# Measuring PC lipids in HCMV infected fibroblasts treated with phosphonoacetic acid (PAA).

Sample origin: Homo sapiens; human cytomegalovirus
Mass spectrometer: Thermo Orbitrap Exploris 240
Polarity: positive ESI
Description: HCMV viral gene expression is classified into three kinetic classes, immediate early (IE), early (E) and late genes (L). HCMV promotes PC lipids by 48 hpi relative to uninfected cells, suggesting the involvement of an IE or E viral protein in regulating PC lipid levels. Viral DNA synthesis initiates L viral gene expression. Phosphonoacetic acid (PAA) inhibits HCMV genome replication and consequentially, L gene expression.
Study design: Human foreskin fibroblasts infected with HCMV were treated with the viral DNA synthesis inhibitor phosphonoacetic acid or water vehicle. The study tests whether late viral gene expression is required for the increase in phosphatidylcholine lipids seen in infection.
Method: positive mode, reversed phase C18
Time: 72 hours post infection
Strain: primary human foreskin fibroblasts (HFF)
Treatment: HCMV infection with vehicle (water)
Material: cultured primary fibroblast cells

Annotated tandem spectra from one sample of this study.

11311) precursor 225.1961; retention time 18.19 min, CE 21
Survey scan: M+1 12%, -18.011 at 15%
**>50%** 225.196 [C13H25N2O+ (precursor)]
**4-15%** 100.112 [C6H14N+ from *NC1CCCCC1], 102.128 [C6H16N+]
**<4%** 87.071, 88.112 [C5H14N+], 115.864
Identity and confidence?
Best structure, with high confidence: Dicyclohexylurea, O=C(NC1CCCCC1)NC1CCCCC1 (C13H24N2O, [M+H]+). Estimated probability 0.92.
Possible structures for C13H24N2O [M+H]+ (probability): Dicyclohexylurea, O=C(NC1CCCCC1)NC1CCCCC1 0.92; not listed 0.08

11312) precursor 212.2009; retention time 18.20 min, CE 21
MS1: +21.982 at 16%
**>50%** 212.201 [C13H26NO+ (precursor)]
**4-15%** 140.143 [C9H18N+ (C4H8O lost)], 152.143 [C10H18N+ (C3H8O lost)]
**<4%** 70.065 [C4H8N+], 72.081 [C4H10N+], 84.081 [C5H10N+], 86.096 [C5H12N+], 112.112 [C7H14N+], 123.117 [C9H15+ (C4H11NO lost)], 133.958, 154.159 [C10H20N+ (C3H6O lost)], 170.154 [C10H20NO+ (C3H6 lost)]
Which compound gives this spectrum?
Composition C13H26NO+; not identified further. Estimated probability 0.99.

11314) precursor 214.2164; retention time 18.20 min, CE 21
**>50%** 214.217 [C13H28NO+ (precursor)]
**15-50%** 154.159 [C10H20N+ (C3H8O lost)]
**<4%** 69.099, 107.967, 141.000, 142.867, 158.027
Annotation?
Ion C13H28NO+, likely [M+H]+ of C13H27NO; structure open. Estimated probability 0.94.

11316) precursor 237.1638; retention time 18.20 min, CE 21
**>50%** 237.164 [C18H21+ (precursor)]
**15-50%** 131.085 [C10H11+]
**<4%** 50.988, 107.085 [C8H11+], 222.140
What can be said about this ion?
Composition C18H21+; not identified further. Estimated probability 0.99.
Possible structures (probability): 1,1-bis(3,5-dimethylphenyl)ethanol, Cc1cc(C)cc(C(C)(O)c2cc(C)cc(C)c2)c1 as [M+H-H2O]+ 0.08; 4-[1-(3,4-dimethylphenyl)ethenyl]-1,2-dimethylbenzene, C=C(c1ccc(C)c(C)c1)c1ccc(C)c(C)c1 as [M+H]+ 0.05; 1-[1-(3,5-dimethylphenyl)ethenyl]-3,5-dimethylbenzene, C=C(c1cc(C)cc(C)c1)c1cc(C)cc(C)c1 as [M+H]+ 0.04; 1,1-bis(2,5-dimethylphenyl)ethanol, Cc1ccc(C)c(C(C)(O)c2cc(C)ccc2C)c1 as [M+H-H2O]+ 0.03; not listed 0.80

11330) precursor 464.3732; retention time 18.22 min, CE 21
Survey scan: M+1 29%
**>50%** 74.096 [C4H12N+]
**4-15%** 464.373 [C28H50NO4+ (precursor)]
Best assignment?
Best ion formula, uncertain: C28H50NO4+. Estimated probability 0.78.

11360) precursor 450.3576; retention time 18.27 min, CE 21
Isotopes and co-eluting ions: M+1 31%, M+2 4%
**>50%** 60.081 [C3H10N+]
**4-15%** 149.023 [C8H5O3+], 391.284 [C24H39O4+ (C3H9N lost)], 450.358 [C27H48NO4+ (precursor)]
Identity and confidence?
Composition C27H48NO4+; not identified further. Estimated probability 0.97.

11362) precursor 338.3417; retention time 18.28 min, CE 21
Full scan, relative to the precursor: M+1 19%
**>50%** 338.342 [C22H44NO+ (precursor)]
**4-15%** 256.263 [C16H34NO+ (C6H10 lost)]
**<4%** 207.186, 303.304 [C22H39+ (H2O + NH3 lost)], 321.316 [C22H41O+ (NH3 lost)]
Identity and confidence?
Composition C22H44NO+; not identified further. Estimated probability 0.96.
Possible structures for C22H43NO [M+H]+ (probability): N-cyclohexylhexadecanamide, CCCCCCCCCCCCCCCC(=O)NC1CCCCC1 0.10; not listed 0.90

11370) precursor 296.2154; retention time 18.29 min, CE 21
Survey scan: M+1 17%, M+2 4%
**>50%** 296.215 [C16H30N3S+ (precursor)]
**15-50%** 125.107 [C7H13N2+], 207.186 [C13H23N2+ (C3H7NS lost)]
What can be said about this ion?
Level 4: C16H29N3S | [M+H]+.

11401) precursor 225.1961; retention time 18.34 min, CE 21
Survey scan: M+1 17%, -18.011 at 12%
**>50%** 225.196 [C13H25N2O+ (precursor)]
**4-15%** 100.112 [C6H14N+ from *NC1CCCCC1], 102.128 [C6H16N+]
**<4%** 88.112 [C5H14N+], 145.033
Best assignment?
Best structure, with high confidence: Dicyclohexylurea, O=C(NC1CCCCC1)NC1CCCCC1 (C13H24N2O, [M+H]+). Estimated probability 0.92.
Possible structures for C13H24N2O [M+H]+ (probability): Dicyclohexylurea, O=C(NC1CCCCC1)NC1CCCCC1 0.92; not listed 0.08

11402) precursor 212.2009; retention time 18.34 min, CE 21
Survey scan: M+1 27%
**>50%** 212.201 [C13H26NO+ (precursor)]
**4-15%** 112.112 [C7H14N+], 140.143 [C9H18N+ (C4H8O lost)], 152.143 [C10H18N+ (C3H8O lost)]
**<4%** 50.907, 70.065 [C4H8N+], 72.081 [C4H10N+], 73.992, 84.081 [C5H10N+], 86.097 [C5H12N+], 88.112 [C5H14N+], 100.112 [C6H14N+], 106.076, 170.154 [C10H20NO+ (C3H6 lost)], 199.992
Best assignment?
Composition C13H26NO+; not identified further. Estimated probability 0.99.

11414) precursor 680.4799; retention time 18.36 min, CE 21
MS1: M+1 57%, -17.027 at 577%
**>50%** 88.112
**15-50%** 181.910, 482.877, 663.452 [C42H64O4P+ (NH3 lost)]
Annotation?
Composition C42H67NO4P+; not identified further. This ion alone may not settle the call. Estimated probability 0.93.

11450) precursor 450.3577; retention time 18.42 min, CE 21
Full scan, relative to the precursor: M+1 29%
**>50%** 60.081 [C3H10N+]
**4-15%** 149.023 [C8H5O3+], 391.285 [C24H39O4+ (C3H9N lost)], 450.358 [C27H48NO4+ (precursor)]
Annotation?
Composition C27H48NO4+; not identified further. Estimated probability 0.97.

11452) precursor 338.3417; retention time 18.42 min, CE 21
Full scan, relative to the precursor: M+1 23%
**>50%** 338.342 [C22H44NO+ (precursor)]
**4-15%** 256.263 [C16H34NO+ (C6H10 lost)]
**<4%** 57.070 [C4H9+], 69.070 [C5H9+], 303.305 [C22H39+ (H2O + NH3 lost)], 321.316 [C22H41O+ (NH3 lost)]
What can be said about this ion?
Composition C22H44NO+; not identified further. Estimated probability 1.00.
Possible structures for C22H43NO [M+H]+ (probability): N-cyclohexylhexadecanamide, CCCCCCCCCCCCCCCC(=O)NC1CCCCC1 0.14; not listed 0.86

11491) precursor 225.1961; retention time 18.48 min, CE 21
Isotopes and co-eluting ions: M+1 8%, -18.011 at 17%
**>50%** 225.196 [C13H25N2O+ (precursor)]
**4-15%** 100.112 [C6H14N+ from *NC1CCCCC1], 102.128 [C6H16N+]
**<4%** 88.112 [C5H14N+]
What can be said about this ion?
Best structure, with high confidence: Dicyclohexylurea, O=C(NC1CCCCC1)NC1CCCCC1 (C13H24N2O, [M+H]+). Likely class: Organic carbonic acids and derivatives. Estimated probability 0.92.
Possible structures for C13H24N2O [M+H]+ (probability): Dicyclohexylurea, O=C(NC1CCCCC1)NC1CCCCC1 0.92; not listed 0.08

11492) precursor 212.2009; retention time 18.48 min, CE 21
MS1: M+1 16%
**>50%** 212.201 [C13H26NO+ (precursor)]
**4-15%** 112.112 [C7H14N+], 140.144 [C9H18N+ (C4H8O lost)], 152.143 [C10H18N+ (C3H8O lost)]
**<4%** 49.981, 50.078, 58.065 [C3H8N+], 70.065 [C4H8N+], 72.081 [C4H10N+], 84.081 [C5H10N+], 86.096 [C5H12N+], 90.051, 96.024, 100.112 [C6H14N+], 125.979, 163.829, 170.154 [C10H20NO+ (C3H6 lost)]
Which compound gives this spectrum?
Composition C13H26NO+; not identified further. Estimated probability 0.99.

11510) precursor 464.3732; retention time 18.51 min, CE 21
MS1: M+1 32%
**>50%** 74.096 [C4H12N+]
**4-15%** 464.373 [C28H50NO4+ (precursor)]
What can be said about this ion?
Best ion formula, uncertain: C28H50NO4+. Estimated probability 0.78.

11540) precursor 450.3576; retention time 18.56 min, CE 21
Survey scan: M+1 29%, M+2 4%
**>50%** 60.081 [C3H10N+]
**4-15%** 149.023 [C8H5O3+], 391.285 [C24H39O4+ (C3H9N lost)], 450.358 [C27H48NO4+ (precursor)]
Best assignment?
Composition C27H48NO4+; not identified further. Estimated probability 0.97.

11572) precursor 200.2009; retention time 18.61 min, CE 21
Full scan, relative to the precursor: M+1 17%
**>50%** 200.201 [C12H26NO+ (precursor)]
**15-50%** 140.143 [C9H18N+ (C3H8O lost)]
Annotation?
Composition C12H26NO+; not identified further. Estimated probability 0.99.

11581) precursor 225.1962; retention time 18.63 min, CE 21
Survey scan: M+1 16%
**>50%** 225.196 [C13H25N2O+ (precursor)]
**4-15%** 100.112 [C6H14N+ from *NC1CCCCC1], 102.128 [C6H16N+]
**<4%** 88.112 [C5H14N+], 126.127 [C8H16N+ (C5H9NO lost)]
Annotation?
Best structure, with high confidence: Dicyclohexylurea, O=C(NC1CCCCC1)NC1CCCCC1 (C13H24N2O, [M+H]+). Estimated probability 0.92.
Possible structures for C13H24N2O [M+H]+ (probability): Dicyclohexylurea, O=C(NC1CCCCC1)NC1CCCCC1 0.92; not listed 0.08

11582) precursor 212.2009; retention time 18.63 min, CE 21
**>50%** 212.201 [C13H26NO+ (precursor)]
**4-15%** 72.081 [C4H10N+], 152.143 [C10H18N+ (C3H8O lost)]
**<4%** 58.065 [C3H8N+], 70.065 [C4H8N+], 76.933, 86.096 [C5H12N+], 88.112 [C5H14N+], 112.112 [C7H14N+], 119.837, 140.143 [C9H18N+ (C4H8O lost)], 170.154 [C10H20NO+ (C3H6 lost)], 175.079
Annotation?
Composition C13H26NO+; not identified further. Estimated probability 0.99.

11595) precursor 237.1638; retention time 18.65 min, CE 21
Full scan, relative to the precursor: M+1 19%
**>50%** 237.164 [C18H21+ (precursor)]
**15-50%** 131.085 [C10H11+]
**<4%** 61.929, 66.908, 222.140
Best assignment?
Composition C18H21+; not identified further. Estimated probability 0.92.
Possible structures for C18H20 [M+H]+ (probability): 1,1,3-trimethyl-3-phenyl-2H-indene, CC1(C)CC(C)(c2ccccc2)c2ccccc21 0.07; 2-[(E)-2-(2,5-dimethylphenyl)ethenyl]-1,4-dimethylbenzene, Cc1ccc(C)c(C=Cc2cc(C)ccc2C)c1 0.05; 4-[1-(3,4-dimethylphenyl)ethenyl]-1,2-dimethylbenzene, C=C(c1ccc(C)c(C)c1)c1ccc(C)c(C)c1 0.04; not listed 0.84

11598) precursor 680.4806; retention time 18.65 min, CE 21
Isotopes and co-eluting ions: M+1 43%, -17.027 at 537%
**>50%** 88.112
**15-50%** 353.810, 415.960, 471.385 [C34H49N+•], 505.416, 553.889
Which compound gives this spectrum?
Composition C42H67NO4P+; not identified further. This ion alone may not settle the call. Estimated probability 0.93.

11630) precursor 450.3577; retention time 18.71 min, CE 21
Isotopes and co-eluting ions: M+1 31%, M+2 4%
**>50%** 60.081 [C3H10N+]
**4-15%** 149.024 [C8H5O3+], 391.284 [C24H39O4+ (C3H9N lost)], 450.357 [C27H48NO4+ (precursor)]
What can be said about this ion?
Composition C27H48NO4+; not identified further. Estimated probability 0.97.

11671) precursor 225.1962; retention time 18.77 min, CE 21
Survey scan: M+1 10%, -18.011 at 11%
**>50%** 225.196 [C13H25N2O+ (precursor)]
**4-15%** 100.112 [C6H14N+ from *NC1CCCCC1], 102.128 [C6H16N+]
**<4%** 88.112 [C5H14N+], 112.084, 143.118 [C7H15N2O+ from *NC(=O)NC1CCCCC1], 207.186 [C13H23N2+ (H2O lost)]
Annotation?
Best structure, with high confidence: Dicyclohexylurea, O=C(NC1CCCCC1)NC1CCCCC1 (C13H24N2O, [M+H]+). Estimated probability 0.92.
Possible structures for C13H24N2O [M+H]+ (probability): Dicyclohexylurea, O=C(NC1CCCCC1)NC1CCCCC1 0.92; not listed 0.08

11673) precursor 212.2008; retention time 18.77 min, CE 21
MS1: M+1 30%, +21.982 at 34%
**>50%** 212.201 [C13H26NO+ (precursor)]
**4-15%** 140.143 [C9H18N+ (C4H8O lost)], 152.143 [C10H18N+ (C3H8O lost)]
**<4%** 70.058, 70.065 [C4H8N+], 72.081 [C4H10N+], 84.081 [C5H10N+], 86.096 [C5H12N+], 87.969, 100.112 [C6H14N+], 112.112 [C7H14N+], 115.867, 123.117 [C9H15+ (C4H11NO lost)], 170.154 [C10H20NO+ (C3H6 lost)]
Annotation?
Composition C13H26NO+; not identified further. Estimated probability 0.99.
